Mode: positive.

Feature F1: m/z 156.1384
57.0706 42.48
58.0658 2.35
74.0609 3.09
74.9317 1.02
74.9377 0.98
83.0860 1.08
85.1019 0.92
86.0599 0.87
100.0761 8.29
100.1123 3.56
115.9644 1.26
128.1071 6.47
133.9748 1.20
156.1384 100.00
Ion formula C9H18NO+; adduct and structure open. Observed at 313 s.
Peak assignments: m/z 57.0706 C4H9+ loss of C5H9NO | m/z 58.0658 C3H8N+ loss of C6H10O | m/z 74.0609 C3H8NO+ loss of C6H10 | m/z 100.0761 C5H10NO+ loss of C4H8 | m/z 100.1123 C6H14N+ loss of C3H4O | m/z 128.1071 C7H14NO+ loss of C2H4 | m/z 156.1384 precursor

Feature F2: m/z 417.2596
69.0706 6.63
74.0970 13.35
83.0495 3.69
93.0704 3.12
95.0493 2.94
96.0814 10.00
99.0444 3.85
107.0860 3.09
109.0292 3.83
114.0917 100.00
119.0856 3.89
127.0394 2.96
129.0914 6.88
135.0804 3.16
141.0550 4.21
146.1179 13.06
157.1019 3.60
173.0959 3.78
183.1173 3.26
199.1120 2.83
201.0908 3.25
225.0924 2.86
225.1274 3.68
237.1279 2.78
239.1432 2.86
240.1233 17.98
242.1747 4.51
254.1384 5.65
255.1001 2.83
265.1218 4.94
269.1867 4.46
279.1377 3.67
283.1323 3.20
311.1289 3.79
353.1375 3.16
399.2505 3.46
Ion C20H37N2O7+, likely [M+H]+ of C20H36N2O7; structure open. Observed at 313 s.
Peak assignments: m/z 69.0706 C5H9+ | m/z 74.0970 C4H12N+ | m/z 96.0814 C6H10N+ | m/z 114.0917 C6H12NO+ | m/z 129.0914 C7H13O2+ | m/z 141.0550 C7H9O3+ | m/z 146.1179 C7H16NO2+ | m/z 240.1233 C12H18NO4+ | m/z 269.1867 C14H25N2O3+

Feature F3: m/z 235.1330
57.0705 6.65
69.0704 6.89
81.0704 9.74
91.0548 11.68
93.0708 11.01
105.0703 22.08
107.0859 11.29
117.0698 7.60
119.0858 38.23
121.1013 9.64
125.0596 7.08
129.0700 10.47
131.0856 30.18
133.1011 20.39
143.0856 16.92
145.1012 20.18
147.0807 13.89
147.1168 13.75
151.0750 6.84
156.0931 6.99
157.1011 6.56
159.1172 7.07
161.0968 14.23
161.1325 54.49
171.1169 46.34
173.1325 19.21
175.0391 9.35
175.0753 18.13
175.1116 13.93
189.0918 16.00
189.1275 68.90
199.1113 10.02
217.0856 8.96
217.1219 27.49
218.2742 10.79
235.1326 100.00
Ion C14H19O3+, likely [M+H]+ of C14H18O3; structure open. Observed at 313 s.
Peak assignments: m/z 57.0705 C4H9+ | m/z 69.0704 C5H9+ | m/z 81.0704 C6H9+ | m/z 91.0548 C7H7+ | m/z 93.0708 C7H9+ | m/z 105.0703 C8H9+ | m/z 107.0859 C8H11+ | m/z 117.0698 C9H9+ | m/z 119.0858 C9H11+ | m/z 121.1013 C9H13+ | m/z 125.0596 C7H9O2+ | m/z 129.0700 C10H9+ | m/z 131.0856 C10H11+ | m/z 133.1011 C10H13+ | m/z 143.0856 C11H11+ loss of C3H8O3 | m/z 145.1012 C11H13+ loss of C3H6O3 | m/z 147.0807 C10H11O+ loss of C4H8O2 | m/z 147.1168 C11H15+ loss of C3H4O3 | m/z 151.0750 C9H11O2+ loss of C5H8O | m/z 156.0931 C12H12+• | m/z 157.1011 C12H13+ loss of C2H6O3 | m/z 159.1172 C12H15+ loss of C2H4O3 | m/z 161.0968 C11H13O+ loss of C3H6O2 | m/z 161.1325 C12H17+ loss of C2H2O3 | m/z 171.1169 C13H15+ loss of CH2O2 + H2O | m/z 173.1325 C13H17+ loss of CH2O3 | m/z 175.0753 C11H11O2+ loss of C3H8O | m/z 175.1116 C12H15O+ loss of C2H4O2 | m/z 189.0918 C12H13O2+ loss of C2H6O | m/z 189.1275 C13H17O+ loss of CH2O2 | m/z 235.1326 precursor

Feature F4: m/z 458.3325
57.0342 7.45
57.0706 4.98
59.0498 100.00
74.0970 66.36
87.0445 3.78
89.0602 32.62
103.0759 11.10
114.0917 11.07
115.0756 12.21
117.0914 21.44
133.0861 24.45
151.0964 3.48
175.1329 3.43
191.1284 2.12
Ion formula C21H48NO9+; adduct and structure open. Class: Organooxygen compounds. Observed at 314 s.
Peak assignments: m/z 57.0342 C3H5O+ | m/z 57.0706 C4H9+ | m/z 59.0498 C3H7O+ | m/z 89.0602 C4H9O2+ | m/z 103.0759 C5H11O2+ | m/z 115.0756 C6H11O2+ | m/z 117.0914 C6H13O2+ | m/z 133.0861 C6H13O3+

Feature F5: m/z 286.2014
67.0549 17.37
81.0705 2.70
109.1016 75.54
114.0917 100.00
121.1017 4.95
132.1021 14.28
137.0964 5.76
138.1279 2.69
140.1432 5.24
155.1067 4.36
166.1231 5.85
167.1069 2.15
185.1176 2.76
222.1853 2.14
Ion formula C15H28NO4+; adduct and structure open. Observed at 316 s.
Peak assignments: m/z 67.0549 C5H7+ | m/z 109.1016 C8H13+ | m/z 114.0917 C6H12NO+ | m/z 121.1017 C9H13+ | m/z 132.1021 C6H14NO2+ | m/z 137.0964 C9H13O+ | m/z 140.1432 C9H18N+ | m/z 155.1067 C9H15O2+ | m/z 166.1231 C10H16NO+

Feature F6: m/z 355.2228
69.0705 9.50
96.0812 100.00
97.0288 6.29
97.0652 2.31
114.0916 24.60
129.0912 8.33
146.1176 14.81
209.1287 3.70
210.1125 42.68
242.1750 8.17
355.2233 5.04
Ion formula C18H31N2O5+; adduct and structure open. May be an in-source fragment. Observed at 318 s.
Peak assignments: m/z 69.0705 C5H9+ | m/z 96.0812 C6H10N+ | m/z 97.0288 C5H5O2+ | m/z 114.0916 C6H12NO+ | m/z 129.0912 C7H13O2+ | m/z 146.1176 C7H16NO2+ | m/z 210.1125 C11H16NO3+ | m/z 242.1750 C13H24NO3+ | m/z 355.2233 precursor

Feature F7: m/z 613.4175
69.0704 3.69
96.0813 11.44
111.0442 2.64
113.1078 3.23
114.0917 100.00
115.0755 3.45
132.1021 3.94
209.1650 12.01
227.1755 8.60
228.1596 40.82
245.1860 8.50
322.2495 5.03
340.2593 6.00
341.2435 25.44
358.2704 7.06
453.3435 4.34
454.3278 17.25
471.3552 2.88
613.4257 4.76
Ion C31H57N4O8+, likely [M+H]+ of C31H56N4O8; structure open. Observed at 318 s.
Peak assignments: m/z 96.0813 C6H10N+ | m/z 114.0917 C6H12NO+ | m/z 209.1650 C12H21N2O+ | m/z 227.1755 C12H23N2O2+ | m/z 228.1596 C12H22NO3+ | m/z 245.1860 C12H25N2O3+ | m/z 322.2495 C18H32N3O2+ | m/z 341.2435 C18H33N2O4+ | m/z 358.2704 C18H36N3O4+ | m/z 453.3435 C23H49O8+ | m/z 454.3278 C24H44N3O5+ | m/z 613.4257 precursor

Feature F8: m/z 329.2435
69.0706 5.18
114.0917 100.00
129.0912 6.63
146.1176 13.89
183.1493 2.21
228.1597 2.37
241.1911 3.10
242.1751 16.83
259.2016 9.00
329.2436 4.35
Ion formula C17H33N2O4+; adduct and structure open. Observed at 320 s.
Peak assignments: m/z 69.0706 C5H9+ | m/z 114.0917 C6H12NO+ | m/z 129.0912 C7H13O2+ | m/z 146.1176 C7H16NO2+ | m/z 242.1751 C13H24NO3+ loss of C4H9NO | m/z 259.2016 C13H27N2O3+ loss of C4H6O | m/z 329.2436 precursor

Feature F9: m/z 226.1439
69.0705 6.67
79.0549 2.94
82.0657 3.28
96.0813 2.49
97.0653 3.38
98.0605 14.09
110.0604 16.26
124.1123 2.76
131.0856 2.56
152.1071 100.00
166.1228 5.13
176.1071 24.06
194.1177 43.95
Ion C12H20NO3+, likely [M+H]+ of C12H19NO3; structure open. Observed at 321 s.
Peak assignments: m/z 69.0705 C5H9+ | m/z 98.0605 C5H8NO+ | m/z 110.0604 C6H8NO+ | m/z 152.1071 C9H14NO+ loss of C3H6O2 | m/z 166.1228 C10H16NO+ loss of C2H4O2 | m/z 176.1071 C11H14NO+ loss of CH6O2 | m/z 194.1177 C11H16NO2+ loss of CH4O

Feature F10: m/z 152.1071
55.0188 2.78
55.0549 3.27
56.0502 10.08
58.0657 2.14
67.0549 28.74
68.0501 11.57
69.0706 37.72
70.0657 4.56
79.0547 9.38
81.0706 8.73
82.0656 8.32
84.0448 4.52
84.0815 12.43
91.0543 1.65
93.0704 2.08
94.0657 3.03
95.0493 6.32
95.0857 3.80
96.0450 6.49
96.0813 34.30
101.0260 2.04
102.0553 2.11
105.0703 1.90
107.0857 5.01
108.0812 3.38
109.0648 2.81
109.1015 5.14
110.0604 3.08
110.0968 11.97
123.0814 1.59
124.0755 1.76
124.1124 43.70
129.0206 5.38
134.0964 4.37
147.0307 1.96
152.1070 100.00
Ion formula C9H14NO+; adduct and structure open. Observed at 322 s.
Peak assignments: m/z 55.0188 C3H3O+ loss of C6H11N | m/z 55.0549 C4H7+ loss of C5H7NO | m/z 56.0502 C3H6N+ loss of C6H8O | m/z 58.0657 C3H8N+ loss of C6H6O | m/z 67.0549 C5H7+ loss of C4H7NO | m/z 68.0501 C4H6N+ loss of C5H8O | m/z 69.0706 C5H9+ loss of C4H5NO | m/z 70.0657 C4H8N+ loss of C5H6O | m/z 79.0547 C6H7+ loss of C3H7NO | m/z 81.0706 C6H9+ loss of C3H5NO | m/z 82.0656 C5H8N+ loss of C4H6O | m/z 84.0448 C4H6NO+ loss of C5H8 | m/z 84.0815 C5H10N+ loss of C4H4O | m/z 93.0704 C7H9+ loss of C2H5NO | m/z 94.0657 C6H8N+ loss of C3H6O | m/z 95.0493 C6H7O+ loss of C3H7N | m/z 95.0857 C7H11+ loss of C2H3NO | m/z 96.0450 C5H6NO+ loss of C4H8 | m/z 96.0813 C6H10N+ loss of C3H4O | m/z 105.0703 C8H9+ loss of CH5NO | m/z 107.0857 C8H11+ loss of CH3NO | m/z 108.0812 C7H10N+ loss of C2H4O | m/z 109.0648 C7H9O+ loss of C2H5N | m/z 109.1015 C8H13+ loss of HNCO | m/z 110.0604 C6H8NO+ loss of C3H6 | m/z 110.0968 C7H12N+ loss of C2H2O | m/z 124.0755 C7H10NO+ loss of C2H4 | m/z 124.1124 C8H14N+ loss of CO | m/z 134.0964 C9H12N+ loss of H2O | m/z 152.1070 precursor

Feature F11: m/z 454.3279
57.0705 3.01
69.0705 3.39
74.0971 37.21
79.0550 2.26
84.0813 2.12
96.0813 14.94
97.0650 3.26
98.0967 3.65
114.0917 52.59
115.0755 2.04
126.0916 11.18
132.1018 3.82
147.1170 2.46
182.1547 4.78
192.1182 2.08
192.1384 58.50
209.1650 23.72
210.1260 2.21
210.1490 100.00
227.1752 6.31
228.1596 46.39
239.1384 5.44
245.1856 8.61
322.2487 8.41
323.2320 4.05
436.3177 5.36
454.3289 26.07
Ion C24H44N3O5+, likely [M+H]+ of C24H43N3O5; structure open. Observed at 323 s.
Candidates for C24H43N3O5 [M+H]+, with the chance of each: O=C1CCCCCNC(=O)CCCCCOC(=O)CCCCCNC(=O)CCCCCN1 (in silico), p=10% | not listed, p=90%
Peak assignments: m/z 74.0971 C4H12N+ | m/z 96.0813 C6H10N+ | m/z 114.0917 C6H12NO+ | m/z 126.0916 C7H12NO+ | m/z 182.1547 C11H20NO+ | m/z 192.1384 C12H18NO+ | m/z 209.1650 C12H21N2O+ | m/z 210.1490 C12H20NO2+ | m/z 227.1752 C12H23N2O2+ | m/z 228.1596 C12H22NO3+ | m/z 436.3177 C24H42N3O4+ loss of H2O | m/z 454.3289 precursor

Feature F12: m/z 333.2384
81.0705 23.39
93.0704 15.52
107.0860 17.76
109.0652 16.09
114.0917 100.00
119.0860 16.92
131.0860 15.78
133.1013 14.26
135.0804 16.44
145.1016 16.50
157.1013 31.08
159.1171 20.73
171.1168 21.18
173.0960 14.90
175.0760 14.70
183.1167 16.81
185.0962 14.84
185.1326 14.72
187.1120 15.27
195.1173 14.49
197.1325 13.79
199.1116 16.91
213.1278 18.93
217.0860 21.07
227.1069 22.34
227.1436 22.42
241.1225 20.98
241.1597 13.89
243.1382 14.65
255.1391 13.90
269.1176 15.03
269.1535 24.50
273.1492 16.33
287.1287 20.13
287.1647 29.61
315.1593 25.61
Ion formula C16H33N2O5+; adduct and structure open. Another ion of the same compound would help confirm this. Observed at 326 s.
Peak assignments: m/z 81.0705 C6H9+ | m/z 93.0704 C7H9+ | m/z 107.0860 C8H11+ | m/z 109.0652 C7H9O+ | m/z 114.0917 C6H12NO+ | m/z 119.0860 C9H11+ | m/z 131.0860 C10H11+ | m/z 133.1013 C10H13+ | m/z 135.0804 C9H11O+ | m/z 145.1016 C11H13+ | m/z 157.1013 C12H13+ | m/z 159.1171 C12H15+ | m/z 171.1168 C13H15+ | m/z 173.0960 C12H13O+ | m/z 175.0760 C11H11O2+ | m/z 183.1167 C14H15+ | m/z 185.1326 C14H17+ | m/z 187.1120 C13H15O+

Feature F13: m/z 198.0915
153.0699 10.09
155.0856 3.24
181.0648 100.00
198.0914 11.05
Ion formula C13H12NO+; adduct and structure open. Observed at 328 s.
Peak assignments: m/z 153.0699 C12H9+ loss of CH3NO | m/z 181.0648 C13H9O+ loss of NH3 | m/z 198.0914 precursor

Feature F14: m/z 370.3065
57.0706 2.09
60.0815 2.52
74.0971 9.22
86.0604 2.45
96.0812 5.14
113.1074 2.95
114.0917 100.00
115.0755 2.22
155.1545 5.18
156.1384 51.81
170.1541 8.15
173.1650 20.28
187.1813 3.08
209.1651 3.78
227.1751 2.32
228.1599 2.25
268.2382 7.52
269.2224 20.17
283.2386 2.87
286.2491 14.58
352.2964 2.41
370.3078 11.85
Ion formula C20H40N3O3+; adduct and structure open. Observed at 333 s.
Peak assignments: m/z 74.0971 C4H12N+ | m/z 96.0812 C6H10N+ | m/z 114.0917 C6H12NO+ | m/z 155.1545 C9H19N2+ | m/z 156.1384 C9H18NO+ | m/z 170.1541 C10H20NO+ | m/z 173.1650 C9H21N2O+ | m/z 269.2224 C15H29N2O2+ | m/z 286.2491 C15H32N3O2+ loss of C5H8O | m/z 370.3078 precursor

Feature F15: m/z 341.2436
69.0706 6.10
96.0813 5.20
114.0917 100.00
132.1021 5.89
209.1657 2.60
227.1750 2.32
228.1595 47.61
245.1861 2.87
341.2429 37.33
Ion formula C18H33N2O4+; adduct and structure open. Observed at 334 s.
Peak assignments: m/z 69.0706 C5H9+ | m/z 96.0813 C6H10N+ | m/z 114.0917 C6H12NO+ | m/z 132.1021 C6H14NO2+ | m/z 228.1595 C12H22NO3+ | m/z 341.2429 precursor

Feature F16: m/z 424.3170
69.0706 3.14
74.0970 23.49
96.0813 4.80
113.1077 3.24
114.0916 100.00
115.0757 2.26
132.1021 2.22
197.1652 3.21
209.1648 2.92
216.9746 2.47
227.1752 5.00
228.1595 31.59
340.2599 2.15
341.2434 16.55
Ion formula C23H42N3O4+; adduct and structure open. Another ion of the same compound would help confirm this. Observed at 335 s.
Peak assignments: m/z 74.0970 C4H12N+ | m/z 96.0813 C6H10N+ | m/z 114.0916 C6H12NO+ | m/z 227.1752 C12H23N2O2+ | m/z 228.1595 C12H22NO3+

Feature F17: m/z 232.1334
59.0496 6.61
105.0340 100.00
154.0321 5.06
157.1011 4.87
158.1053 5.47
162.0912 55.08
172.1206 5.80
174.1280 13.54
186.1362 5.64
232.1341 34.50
Ion formula C14H18NO2+; adduct and structure open. Observed at 336 s.
Candidates for C14H19NO3 [M+H-H2O]+, with the chance of each: 3-benzamido-2,2,3-trimethylbutanoic acid, CC(C)(NC(=O)c1ccccc1)C(C)(C)C(=O)O, p=13% | not listed, p=87%
Peak assignments: m/z 59.0496 C3H7O+ | m/z 105.0340 C7H5O+ | m/z 157.1011 C12H13+ loss of C2H5NO2 | m/z 162.0912 C10H12NO+ loss of C4H6O | m/z 174.1280 C12H16N+ loss of C2H2O2 | m/z 232.1341 precursor

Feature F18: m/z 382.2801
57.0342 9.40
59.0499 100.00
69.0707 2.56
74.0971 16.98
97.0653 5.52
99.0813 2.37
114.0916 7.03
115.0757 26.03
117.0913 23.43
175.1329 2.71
Ion C18H40NO7+, likely [M+NH4]+ of C18H36O7; structure open. Observed at 336 s.
Peak assignments: m/z 57.0342 C3H5O+ | m/z 59.0499 C3H7O+ | m/z 97.0653 C6H9O+ | m/z 115.0757 C6H11O2+ | m/z 117.0913 C6H13O2+

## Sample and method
Source given for the study: environmental samples
MS platform: Q Exactive HF
Preparation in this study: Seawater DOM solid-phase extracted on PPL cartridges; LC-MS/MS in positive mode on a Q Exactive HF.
Sample metadata: method: LC-MS/MS positive mode, Q Exactive HF; material: seawater dissolved organic matter; setting: ocean cast 12; extract: PPL solid-phase extraction
Title: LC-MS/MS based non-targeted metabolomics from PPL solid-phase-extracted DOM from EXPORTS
